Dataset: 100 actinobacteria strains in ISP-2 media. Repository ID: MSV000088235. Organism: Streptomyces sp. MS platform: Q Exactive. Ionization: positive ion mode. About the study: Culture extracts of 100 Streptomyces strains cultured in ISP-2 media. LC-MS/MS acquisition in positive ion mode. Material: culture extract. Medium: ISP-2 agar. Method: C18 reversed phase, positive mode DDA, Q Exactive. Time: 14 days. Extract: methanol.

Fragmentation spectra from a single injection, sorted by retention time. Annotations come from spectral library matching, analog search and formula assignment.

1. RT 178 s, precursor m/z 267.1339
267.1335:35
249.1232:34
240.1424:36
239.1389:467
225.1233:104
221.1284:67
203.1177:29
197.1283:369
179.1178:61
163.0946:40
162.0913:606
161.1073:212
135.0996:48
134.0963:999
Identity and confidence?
Ion C13H19N2O4+, likely [M+H]+ of C13H18N2O4; structure open. Estimated probability 0.91.
Fragment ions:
  267.1335: C13H19N2O4+ precursor
  239.1389: C12H19N2O3+ loss of CO
  225.1233: C11H17N2O3+ loss of C2H2O
  221.1284: C12H17N2O2+ loss of CH2O2
  197.1283: C10H17N2O2+ loss of C3H2O2
  179.1178: C10H15N2O+ loss of C3H4O3
  162.0913: C10H12NO+ loss of C3H7NO3
  161.1073: C10H13N2+ loss of C3H6O4
  134.0963: C9H12N+ loss of C4H7NO4
Candidates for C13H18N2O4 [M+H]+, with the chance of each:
  CC(=O)NC(CCCCn1cccc1C=O)C(=O)O (in silico) 0.19
  not listed 0.81

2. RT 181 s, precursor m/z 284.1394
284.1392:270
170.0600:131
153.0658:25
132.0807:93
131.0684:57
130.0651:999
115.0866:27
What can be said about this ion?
Neutral formula C16H17N3O2 ([M+H]+); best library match cyclo(L-Trp-L-Pro), SMILES O=C1NC(Cc2c[nH]c3ccccc23)C(=O)N2CCCC12.
Fragment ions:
  284.1392: C16H18N3O2+ precursor
  170.0600: C11H8NO+ loss of C5H10N2O
  153.0658: C7H9N2O2+ (piece *C1NC(=O)C2CCCN2C1=O)
  132.0807: C9H10N+ (piece *Cc1c[nH]c2ccccc12)
  130.0651: C9H8N+ indolylmethyl (quinolinium)
  115.0866: C5H11N2O+ loss of C11H7NO

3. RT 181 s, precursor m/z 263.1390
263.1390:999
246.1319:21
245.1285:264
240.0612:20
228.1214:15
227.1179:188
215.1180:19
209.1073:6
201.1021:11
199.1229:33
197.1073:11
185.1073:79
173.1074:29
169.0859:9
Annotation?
The ion is C14H19N2O3+. Estimated probability 1.00.
Fragment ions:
  263.1390: C14H19N2O3+ precursor
  245.1285: C14H17N2O2+ loss of H2O
  227.1179: C14H15N2O+ loss of 2 H2O
  215.1180: C13H15N2O+ loss of CH4O2
  201.1021: C12H13N2O+ loss of C2H6O2
  199.1229: C13H15N2+ loss of CH2O2 + H2O
  197.1073: C13H13N2+ loss of CH6O3
  185.1073: C12H13N2+ loss of C2H6O3
  173.1074: C11H13N2+ loss of C3H6O3

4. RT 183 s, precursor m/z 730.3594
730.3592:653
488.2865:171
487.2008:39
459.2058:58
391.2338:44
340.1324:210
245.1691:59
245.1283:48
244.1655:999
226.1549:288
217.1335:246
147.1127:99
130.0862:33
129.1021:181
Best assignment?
Ion C35H52N7O8S+, likely [M+H]+ of C35H51N7O8S; structure open. Estimated probability 0.96.
Fragment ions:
  730.3592: C35H52N7O8S+ precursor
  245.1283: C14H17N2O2+
  244.1655: C11H22N3O3+
  226.1549: C11H20N3O2+
  217.1335: C13H17N2O+
  147.1127: C6H15N2O2+
  129.1021: C6H13N2O+
Candidates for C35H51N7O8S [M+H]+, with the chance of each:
  CSCCC(NC(=O)C1CCC(=O)N1)C(=O)N1CCCC1C(=O)NC(Cc1ccccc1)C(=O)N1CCCC1C(=O)NC(CCCCN)C(=O)O (in silico) 0.23
  not listed 0.77

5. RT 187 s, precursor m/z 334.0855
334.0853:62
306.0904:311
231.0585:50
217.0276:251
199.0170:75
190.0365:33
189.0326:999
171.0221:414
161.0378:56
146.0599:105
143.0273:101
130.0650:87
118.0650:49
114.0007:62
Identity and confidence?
The ion is C15H16N3O4S+. Likely class: Carboxylic acids and derivatives. Estimated probability 0.99.
Fragment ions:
  334.0853: C15H16N3O4S+ precursor
  306.0904: C14H16N3O3S+ loss of CO
  231.0585: C12H11N2OS+ loss of C3H5NO3
  217.0276: C7H9N2O4S+ loss of C8H7N
  199.0170: C7H7N2O3S+ loss of C8H9NO
  146.0599: C9H8NO+ loss of C6H8N2O3S
  143.0273: C5H7N2OS+ loss of C10H9NO3
  130.0650: C9H8N+
  118.0650: C8H8N+
  114.0007: C4H4NOS+

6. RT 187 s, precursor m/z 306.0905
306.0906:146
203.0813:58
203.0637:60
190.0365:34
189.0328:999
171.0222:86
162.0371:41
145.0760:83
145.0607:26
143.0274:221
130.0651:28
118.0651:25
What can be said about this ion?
Ion formula probably C14H16N3O3S+. Estimated probability 0.51.
Fragment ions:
  306.0906: C14H16N3O3S+ precursor
  203.0813: C11H11N2O2+ loss of C3H5NOS
  203.0637: C11H11N2S+ loss of C3H5NO3
  189.0328: C6H9N2O3S+ loss of C8H7N
  171.0222: C6H7N2O2S+ loss of C8H9NO
  162.0371: C9H8NS+ loss of C5H8N2O3
  145.0760: C9H9N2+ loss of C5H7NO3S
  143.0274: C5H7N2OS+ loss of C9H9NO2

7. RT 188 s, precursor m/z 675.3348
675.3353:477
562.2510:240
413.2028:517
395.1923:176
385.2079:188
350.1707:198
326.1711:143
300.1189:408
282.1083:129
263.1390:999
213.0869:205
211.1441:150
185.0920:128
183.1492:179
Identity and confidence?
Ion C32H47N6O10+, likely [M+H]+ of C32H46N6O10; structure open. Likely class: Peptidomimetics. Estimated probability 0.94.
Fragment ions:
  675.3353: C32H47N6O10+ precursor
  562.2510: C26H36N5O9+ loss of C6H11NO
  413.2028: C18H29N4O7+
  350.1707: C17H24N3O5+
  326.1711: C15H24N3O5+
  300.1189: C12H18N3O6+
  282.1083: C12H16N3O5+
  263.1390: C14H19N2O3+
  213.0869: C9H13N2O4+
  211.1441: C11H19N2O2+
  185.0920: C8H13N2O3+
  183.1492: C10H19N2O+

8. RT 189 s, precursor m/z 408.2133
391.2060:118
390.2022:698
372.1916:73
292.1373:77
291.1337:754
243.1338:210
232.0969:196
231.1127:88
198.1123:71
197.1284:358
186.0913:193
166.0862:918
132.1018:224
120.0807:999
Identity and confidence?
Ion C20H30N3O6+, likely [M+H]+ of C20H29N3O6; structure open. Likely class: Carboxylic acids and derivatives. Estimated probability 0.96.
Fragment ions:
  390.2022: C20H28N3O5+ loss of H2O
  372.1916: C20H26N3O4+ loss of 2 H2O
  291.1337: C15H19N2O4+ loss of C5H11NO2
  243.1338: C11H19N2O4+ loss of C9H11NO2
  232.0969: C13H14NO3+ loss of C7H16N2O3
  231.1127: C13H15N2O2+ loss of C7H15NO4
  198.1123: C10H16NO3+
  197.1284: C10H17N2O2+
  186.0913: C12H12NO+
  166.0862: C9H12NO2+
  132.1018: C6H14NO2+
  120.0807: C8H10N+
Candidates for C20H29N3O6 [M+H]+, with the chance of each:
  CC(C)CC(NC(=O)CCC(N)C(=O)NC(Cc1ccccc1)C(=O)O)C(=O)O (in silico) 0.09
  CCC(C)C(NC(=O)CCC(N)C(=O)O)C(=O)NC(Cc1ccccc1)C(=O)O 0.06
  not listed 0.85

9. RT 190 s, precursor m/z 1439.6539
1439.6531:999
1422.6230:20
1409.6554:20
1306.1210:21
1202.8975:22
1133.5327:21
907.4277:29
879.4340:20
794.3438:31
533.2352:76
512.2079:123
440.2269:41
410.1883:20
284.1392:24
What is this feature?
No annotation.

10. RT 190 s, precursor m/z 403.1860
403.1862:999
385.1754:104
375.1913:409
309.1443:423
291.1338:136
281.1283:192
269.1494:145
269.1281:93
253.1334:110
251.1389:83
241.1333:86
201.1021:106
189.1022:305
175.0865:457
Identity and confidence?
Ion C21H27N2O6+, likely [M+H]+ of C21H26N2O6; structure open. Estimated probability 1.00.
Fragment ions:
  403.1862: C21H27N2O6+ precursor
  385.1754: C21H25N2O5+ loss of H2O
  375.1913: C20H27N2O5+ loss of CO
  309.1443: C15H21N2O5+ loss of C6H6O
  291.1338: C15H19N2O4+ loss of C6H8O2
  281.1283: C17H17N2O2+ loss of C4H10O4
  269.1494: C13H21N2O4+ loss of C8H6O2
  269.1281: C16H17N2O2+ loss of C5H10O4
  253.1334: C16H17N2O+ loss of C5H10O5
  251.1389: C13H19N2O3+ loss of C8H8O3
  241.1333: C15H17N2O+ loss of C6H10O5
  201.1021: C12H13N2O+
  189.1022: C11H13N2O+
  175.0865: C10H11N2O+

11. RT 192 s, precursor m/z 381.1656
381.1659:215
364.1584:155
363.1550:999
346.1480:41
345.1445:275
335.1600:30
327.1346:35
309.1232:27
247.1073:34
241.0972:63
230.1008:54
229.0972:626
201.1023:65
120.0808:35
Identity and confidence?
Ion C18H25N2O7+, likely [M+H]+ of C18H24N2O7; structure open. Estimated probability 0.98.
Fragment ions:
  381.1659: C18H25N2O7+ precursor
  363.1550: C18H23N2O6+ loss of H2O
  345.1445: C18H21N2O5+ loss of 2 H2O
  229.0972: C13H13N2O2+ loss of C5H12O5
  201.1023: C12H13N2O+ loss of C6H12O6

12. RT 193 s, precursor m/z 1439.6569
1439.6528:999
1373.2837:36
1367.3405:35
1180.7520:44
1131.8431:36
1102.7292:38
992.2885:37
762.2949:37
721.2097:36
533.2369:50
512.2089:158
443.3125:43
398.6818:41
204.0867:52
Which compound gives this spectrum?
Unknown.

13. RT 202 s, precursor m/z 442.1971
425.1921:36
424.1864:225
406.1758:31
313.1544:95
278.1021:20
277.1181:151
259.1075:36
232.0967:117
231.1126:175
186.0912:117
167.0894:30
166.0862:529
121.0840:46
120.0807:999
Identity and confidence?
Ion C23H28N3O6+, likely [M+H]+ of C23H27N3O6; structure open. Likely class: Carboxylic acids and derivatives. Estimated probability 1.00.
Fragment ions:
  424.1864: C23H26N3O5+ loss of H2O
  313.1544: C18H21N2O3+ loss of C5H7NO3
  277.1181: C14H17N2O4+ loss of C9H11NO2
  232.0967: C13H14NO3+
  231.1126: C13H15N2O2+
  186.0912: C12H12NO+
  166.0862: C9H12NO2+
  120.0807: C8H10N+
Candidates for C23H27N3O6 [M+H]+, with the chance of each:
  NC(CCC(=O)NC(Cc1ccccc1)C(=O)NC(Cc1ccccc1)C(=O)O)C(=O)O (in silico) 0.09
  NC(CCC(=O)NC(Cc1ccccc1)C(=O)O)C(=O)NC(Cc1ccccc1)C(=O)O (in silico) 0.08
  Glu-Phe-Phe, NC(CCC(=O)O)C(=O)NC(Cc1ccccc1)C(=O)NC(Cc1ccccc1)C(=O)O 0.04
  not listed 0.79

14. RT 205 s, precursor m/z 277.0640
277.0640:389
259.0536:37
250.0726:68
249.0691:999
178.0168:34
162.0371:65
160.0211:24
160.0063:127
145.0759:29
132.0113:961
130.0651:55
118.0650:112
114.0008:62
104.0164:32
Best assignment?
Ion C13H13N2O3S+, likely [M+H]+ of C13H12N2O3S; structure open. Estimated probability 0.87.
Fragment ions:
  277.0640: C13H13N2O3S+ precursor
  249.0691: C12H13N2O2S+ loss of CO
  162.0371: C9H8NS+ loss of C4H5NO3
  160.0063: C5H6NO3S+ loss of C8H7N
  132.0113: C4H6NO2S+ loss of C9H7NO
  130.0651: C9H8N+ loss of C4H5NO3S
  118.0650: C8H8N+ loss of C5H5NO3S
  114.0008: C4H4NOS+ loss of C9H9NO2
Candidates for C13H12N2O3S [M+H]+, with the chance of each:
  O=C(O)C1CSC(c2c[nH]c3ccccc23)C(=O)N1 (in silico) 0.09
  O=C(O)C1CSC(=O)C(c2c[nH]c3ccccc23)N1 (in silico) 0.04
  not listed 0.87

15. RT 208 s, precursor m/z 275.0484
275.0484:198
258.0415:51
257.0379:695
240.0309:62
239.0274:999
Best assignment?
Ion C13H11N2O3S+, likely [M+H]+ of C13H10N2O3S; structure open. Estimated probability 0.95.
Fragment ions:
  275.0484: C13H11N2O3S+ precursor
  257.0379: C13H9N2O2S+ loss of H2O
  239.0274: C13H7N2OS+ loss of 2 H2O

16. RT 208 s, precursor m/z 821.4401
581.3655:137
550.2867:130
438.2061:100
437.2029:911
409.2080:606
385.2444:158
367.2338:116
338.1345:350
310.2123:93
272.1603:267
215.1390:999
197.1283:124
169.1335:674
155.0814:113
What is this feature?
Ion C38H61N8O12+, likely [M+H]+ of C38H60N8O12; structure open. Likely class: Polypeptides. Estimated probability 0.93.
Fragment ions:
  310.2123: C16H28N3O3+
  272.1603: C12H22N3O4+
  215.1390: C10H19N2O3+
  197.1283: C10H17N2O2+
  169.1335: C9H17N2O+
  155.0814: C7H11N2O2+
Candidates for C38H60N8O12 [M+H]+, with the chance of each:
  CC(C)CC(NC(=O)C(NC(=O)C1CCCN1C(=O)C(CCC(=O)O)NC(=O)C1CCC(=O)N1)C(C)C)C(=O)NCC(=O)N1CCCC1C(=O)NC(C(=O)O)C(C)C (in silico) 0.20
  not listed 0.80

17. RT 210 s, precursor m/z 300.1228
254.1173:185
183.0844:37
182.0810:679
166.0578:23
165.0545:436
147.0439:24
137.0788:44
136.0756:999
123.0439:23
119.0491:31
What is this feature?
Ion C17H18NO4+, likely [M+H]+ of C17H17NO4; structure open. Likely class: Carboxylic acids and derivatives. Estimated probability 0.99.
Fragment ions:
  254.1173: C16H16NO2+ loss of CH2O2
  182.0810: C9H12NO3+ loss of C8H6O
  165.0545: C9H9O3+ loss of C8H9NO
  136.0756: C8H10NO+ loss of C9H8O3
Candidates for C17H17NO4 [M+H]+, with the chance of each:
  3-(4-hydroxyphenyl)-2-[(2-phenylacetyl)amino]propanoic acid, O=C(Cc1ccccc1)NC(Cc1ccc(O)cc1)C(=O)O 0.30
  not listed 0.70

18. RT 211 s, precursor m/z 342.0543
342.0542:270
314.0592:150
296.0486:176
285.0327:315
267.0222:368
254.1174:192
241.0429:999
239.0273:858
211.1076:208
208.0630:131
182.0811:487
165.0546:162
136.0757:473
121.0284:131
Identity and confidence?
The ion is C16H12N3O4S+. Estimated probability 0.95.
Fragment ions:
  342.0542: C16H12N3O4S+ precursor
  314.0592: C15H12N3O3S+ loss of CO
  296.0486: C15H10N3O2S+ loss of CH2O2
  285.0327: C14H9N2O3S+ loss of C2H3NO
  241.0429: C13H9N2OS+ loss of C3H3NO3
  239.0273: C13H7N2OS+ loss of C3H5NO3
  208.0630: C13H8N2O+•
  121.0284: C7H5O2+

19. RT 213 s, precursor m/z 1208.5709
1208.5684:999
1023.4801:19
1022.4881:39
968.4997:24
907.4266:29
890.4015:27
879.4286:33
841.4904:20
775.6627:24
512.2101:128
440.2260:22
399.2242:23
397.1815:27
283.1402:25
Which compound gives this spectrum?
Unknown.

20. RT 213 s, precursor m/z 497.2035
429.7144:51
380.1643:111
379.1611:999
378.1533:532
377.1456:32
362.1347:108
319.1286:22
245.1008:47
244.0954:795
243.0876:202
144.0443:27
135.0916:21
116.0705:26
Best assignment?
Unassigned.

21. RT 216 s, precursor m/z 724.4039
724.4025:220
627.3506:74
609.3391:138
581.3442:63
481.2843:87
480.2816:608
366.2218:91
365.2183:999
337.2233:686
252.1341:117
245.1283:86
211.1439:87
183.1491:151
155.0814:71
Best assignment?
Ion C37H54N7O8+, likely [M+H]+ of C37H53N7O8; structure open. Likely class: Polypeptides. Estimated probability 0.99.
Fragment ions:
  724.4025: C37H54N7O8+ precursor
  627.3506: C32H47N6O7+ loss of C5H7NO
  480.2816: C23H38N5O6+
  252.1341: C12H18N3O3+
  245.1283: C14H17N2O2+
  211.1439: C11H19N2O2+
  183.1491: C10H19N2O+
  155.0814: C7H11N2O2+
Candidates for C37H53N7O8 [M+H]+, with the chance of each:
  CCC(C)C(NC(=O)C1CCCN1C(=O)CNC(=O)C1CCCN1C(=O)C(Cc1ccccc1)NC(=O)C1CCCN1)C(=O)N1CCCC1C(=O)O (in silico) 0.15
  CC(C)CC(NC(=O)C1CCCN1C(=O)CNC(=O)C1CCCN1C(=O)C(Cc1ccccc1)NC(=O)C1CCCN1)C(=O)N1CCCC1C(=O)O (in silico) 0.03
  not listed 0.82

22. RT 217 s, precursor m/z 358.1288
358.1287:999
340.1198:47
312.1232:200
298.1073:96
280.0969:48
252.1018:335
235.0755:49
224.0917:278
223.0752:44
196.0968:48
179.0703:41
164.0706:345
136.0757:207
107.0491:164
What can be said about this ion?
Ion C19H20NO6+, likely [M+H]+ of C19H19NO6; structure open. Estimated probability 0.84.
Fragment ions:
  358.1287: C19H20NO6+ precursor
  340.1198: C19H18NO5+ loss of H2O
  312.1232: C18H18NO4+ loss of CH2O2
  298.1073: C17H16NO4+ loss of C2H4O2
  280.0969: C17H14NO3+ loss of C2H6O3
  252.1018: C16H14NO2+ loss of C3H6O4
  235.0755: C16H11O2+ loss of C3H9NO4
  224.0917: C11H14NO4+ loss of C8H6O2
  223.0752: C15H11O2+ loss of C4H9NO4
  196.0968: C10H14NO3+ loss of C9H6O3
  179.0703: C10H11O3+ loss of C9H9NO3
  164.0706: C9H10NO2+ loss of C10H10O4
  136.0757: C8H10NO+
  107.0491: C7H7O+
Candidates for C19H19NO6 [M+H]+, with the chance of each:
  COC(=O)C(Cc1ccc(O)cc1)NC(=O)C(=O)Cc1ccc(O)cc1 (in silico) 0.13
  not listed 0.87

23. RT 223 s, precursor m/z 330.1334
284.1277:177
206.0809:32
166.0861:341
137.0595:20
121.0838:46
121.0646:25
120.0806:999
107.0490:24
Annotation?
The ion is C18H20NO5+. Likely class: Carboxylic acids and derivatives. Estimated probability 1.00.
Fragment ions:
  284.1277: C17H18NO3+ loss of CH2O2
  166.0861: C9H12NO2+ loss of C9H8O3
  120.0806: C8H10N+

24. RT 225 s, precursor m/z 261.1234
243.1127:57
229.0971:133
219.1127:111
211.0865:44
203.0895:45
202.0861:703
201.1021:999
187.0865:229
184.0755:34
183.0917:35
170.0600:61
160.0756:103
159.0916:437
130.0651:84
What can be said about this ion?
The ion is C14H17N2O3+. Likely class: Carboxylic acids and derivatives. Estimated probability 1.00.
Fragment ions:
  243.1127: C14H15N2O2+ loss of H2O
  229.0971: C13H13N2O2+ loss of CH4O
  219.1127: C12H15N2O2+ loss of C2H2O
  211.0865: C13H11N2O+ loss of CH6O2
  202.0861: C12H12NO2+ loss of C2H5NO
  201.1021: C12H13N2O+ loss of C2H4O2
  187.0865: C11H11N2O+ loss of C3H6O2
  170.0600: C11H8NO+ loss of C3H9NO2
  160.0756: C10H10NO+ loss of C4H7NO2
  159.0916: C10H11N2+ loss of C4H6O3
  130.0651: C9H8N+ loss of C5H9NO3

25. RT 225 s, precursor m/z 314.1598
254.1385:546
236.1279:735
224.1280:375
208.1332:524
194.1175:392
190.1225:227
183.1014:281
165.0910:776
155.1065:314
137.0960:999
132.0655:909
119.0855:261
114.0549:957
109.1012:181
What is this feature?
Ion C15H24NO6+, likely [M+H]+ of C15H23NO6; structure open. Estimated probability 0.90.
Fragment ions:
  254.1385: C13H20NO4+ loss of C2H4O2
  236.1279: C13H18NO3+ loss of C2H6O3
  224.1280: C12H18NO3+ loss of C3H6O3
  208.1332: C12H18NO2+ loss of C3H6O4
  194.1175: C11H16NO2+ loss of C4H8O4
  190.1225: C12H16NO+ loss of C3H8O5
  183.1014: C10H15O3+ loss of C5H9NO3
  165.0910: C10H13O2+ loss of C5H11NO4
  155.1065: C9H15O2+ loss of C6H9NO4
  137.0960: C9H13O+ loss of C6H11NO5
  132.0655: C5H10NO3+ loss of C10H14O3
  119.0855: C9H11+ loss of C6H13NO6
  114.0549: C5H8NO2+
  109.1012: C8H13+

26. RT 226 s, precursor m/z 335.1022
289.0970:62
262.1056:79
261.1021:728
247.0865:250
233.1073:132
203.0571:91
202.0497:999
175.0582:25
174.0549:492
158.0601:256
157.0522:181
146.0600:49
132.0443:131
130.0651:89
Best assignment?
Ion C19H15N2O4+, likely [M+H]+ of C19H14N2O4; structure open. Estimated probability 0.96.
Fragment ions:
  289.0970: C18H13N2O2+ loss of CH2O2
  261.1021: C17H13N2O+ loss of C2H2O3
  247.0865: C16H11N2O+ loss of C3H4O3
  233.1073: C16H13N2+ loss of C3H2O4
  202.0497: C11H8NO3+ loss of C8H7NO
  174.0549: C10H8NO2+ loss of C9H7NO2
  158.0601: C10H8NO+ loss of C9H7NO3
  157.0522: C10H7NO+•
  146.0600: C9H8NO+ loss of C10H7NO3
  132.0443: C8H6NO+
  130.0651: C9H8N+
Candidates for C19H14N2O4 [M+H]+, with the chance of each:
  3-[2-(1H-indol-3-yloxy)-2-oxoethyl]indole-3-carboxylic acid, O=C(CC1(C(=O)O)C=Nc2ccccc21)Oc1c[nH]c2ccccc12 0.10
  bis(1H-indol-3-yl) propanedioate, O=C(CC(=O)Oc1c[nH]c2ccccc12)Oc1c[nH]c2ccccc12 0.07
  not listed 0.83

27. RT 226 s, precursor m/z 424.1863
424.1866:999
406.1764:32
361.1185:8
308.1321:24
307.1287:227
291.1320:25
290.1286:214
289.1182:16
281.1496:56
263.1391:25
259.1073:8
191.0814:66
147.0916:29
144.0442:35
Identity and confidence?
Ion C23H26N3O5+, likely [M+H]+ of C23H25N3O5; structure open. Estimated probability 0.78.
Fragment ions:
  424.1866: C23H26N3O5+ precursor
  406.1764: C23H24N3O4+ loss of H2O
  307.1287: C15H19N2O5+ loss of C8H7N
  290.1286: C18H16N3O+ loss of C5H10O4
  289.1182: C15H17N2O4+ loss of C8H9NO
  281.1496: C14H21N2O4+ loss of C9H5NO
  263.1391: C14H19N2O3+ loss of C9H7NO2
  191.0814: C10H11N2O2+
  147.0916: C9H11N2+
  144.0442: C9H6NO+

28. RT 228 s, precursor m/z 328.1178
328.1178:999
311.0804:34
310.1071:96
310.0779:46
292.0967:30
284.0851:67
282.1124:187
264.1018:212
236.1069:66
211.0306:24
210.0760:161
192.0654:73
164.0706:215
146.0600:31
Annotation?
Ion C18H18NO5+, likely [M+H]+ of C18H17NO5; structure open. Estimated probability 0.98.
Fragment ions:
  328.1178: C18H18NO5+ precursor
  310.1071: C18H16NO4+ loss of H2O
  292.0967: C18H14NO3+ loss of 2 H2O
  282.1124: C17H16NO3+ loss of CH2O2
  264.1018: C17H14NO2+ loss of CH2O2 + H2O
  236.1069: C16H14NO+ loss of C2H4O4
  210.0760: C10H12NO4+ loss of C8H6O
  192.0654: C10H10NO3+ loss of C8H8O2
  164.0706: C9H10NO2+ loss of C9H8O3
  146.0600: C9H8NO+ loss of C9H10O4

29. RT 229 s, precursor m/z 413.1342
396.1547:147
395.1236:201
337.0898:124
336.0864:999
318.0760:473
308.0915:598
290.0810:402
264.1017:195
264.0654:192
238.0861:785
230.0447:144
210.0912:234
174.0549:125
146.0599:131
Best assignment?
The ion is C21H21N2O7+. Estimated probability 0.91.
Fragment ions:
  395.1236: C21H19N2O6+ loss of H2O
  336.0864: C19H14NO5+ loss of C2H7NO2
  318.0760: C19H12NO4+ loss of C2H9NO3
  308.0915: C18H14NO4+ loss of C3H7NO3
  290.0810: C18H12NO3+ loss of C3H9NO4
  264.1017: C17H14NO2+ loss of C4H7NO5
  264.0654: C16H10NO3+ loss of C5H11NO4
  238.0861: C15H12NO2+ loss of C6H9NO5
  230.0447: C12H8NO4+ loss of C9H13NO3
  210.0912: C14H12NO+
  174.0549: C10H8NO2+
  146.0599: C9H8NO+

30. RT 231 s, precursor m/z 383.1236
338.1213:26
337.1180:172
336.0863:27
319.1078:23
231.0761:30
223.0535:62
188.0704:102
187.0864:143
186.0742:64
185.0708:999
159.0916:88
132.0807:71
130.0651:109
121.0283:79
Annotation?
Ion C20H19N2O6+, likely [M+H]+ of C20H18N2O6; structure open. Estimated probability 0.76.
Fragment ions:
  337.1180: C19H17N2O4+ loss of CH2O2
  188.0704: C11H10NO2+ loss of C9H9NO4
  187.0864: C11H11N2O+ loss of C9H8O5
  185.0708: C11H9N2O+ loss of C9H10O5
  159.0916: C10H11N2+
  132.0807: C9H10N+
  130.0651: C9H8N+
  121.0283: C7H5O2+

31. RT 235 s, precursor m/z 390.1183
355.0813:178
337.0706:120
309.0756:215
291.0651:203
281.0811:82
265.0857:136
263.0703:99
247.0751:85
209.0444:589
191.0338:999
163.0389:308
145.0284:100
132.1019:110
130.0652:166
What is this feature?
The ion is C19H20NO8+. Estimated probability 0.99.
Fragment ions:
  355.0813: C19H15O7+ loss of H2O + NH3
  337.0706: C19H13O6+ loss of 2 H2O + NH3
  309.0756: C18H13O5+ loss of CH7NO3
  291.0651: C18H11O4+ loss of CH9NO4
  281.0811: C17H13O4+ loss of C2H7NO4
  265.0857: C17H13O3+ loss of C2H7NO5
  263.0703: C17H11O3+ loss of C2H9NO5
  247.0751: C17H11O2+ loss of C2H9NO6
  209.0444: C10H9O5+ loss of C9H11NO3
  191.0338: C10H7O4+ loss of C9H13NO4
  163.0389: C9H7O3+
  145.0284: C9H5O2+

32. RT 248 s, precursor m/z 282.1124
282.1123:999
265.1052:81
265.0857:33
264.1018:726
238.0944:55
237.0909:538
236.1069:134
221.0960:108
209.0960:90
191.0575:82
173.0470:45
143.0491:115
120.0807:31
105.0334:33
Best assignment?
Ion C17H16NO3+, likely [M+H]+ of C17H15NO3; structure open. Estimated probability 0.95.
Fragment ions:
  282.1123: C17H16NO3+ precursor
  265.0857: C17H13O3+ loss of NH3
  264.1018: C17H14NO2+ loss of H2O
  237.0909: C16H13O2+ loss of CH3NO
  236.1069: C16H14NO+ loss of CH2O2
  221.0960: C16H13O+ loss of CH3NO2
  209.0960: C15H13O+ loss of C2H3NO2
  191.0575: C10H9NO3+•
  143.0491: C10H7O+ loss of C7H9NO2
  120.0807: C8H10N+ loss of C9H6O3
  105.0334: C7H5O+ loss of C10H11NO2

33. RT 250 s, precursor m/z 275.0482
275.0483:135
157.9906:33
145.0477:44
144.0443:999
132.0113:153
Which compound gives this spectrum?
Ion C13H11N2O3S+, likely [M+H]+ of C13H10N2O3S; structure open. Estimated probability 0.98.
Fragment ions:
  275.0483: C13H11N2O3S+ precursor
  144.0443: C9H6NO+ loss of C4H5NO2S
  132.0113: C4H6NO2S+ loss of C9H5NO
Candidates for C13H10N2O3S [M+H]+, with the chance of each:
  Indolokine A4, O=C(C1=NC(C(=O)O)CS1)c1c[nH]c2ccccc12 0.49
  not listed 0.51
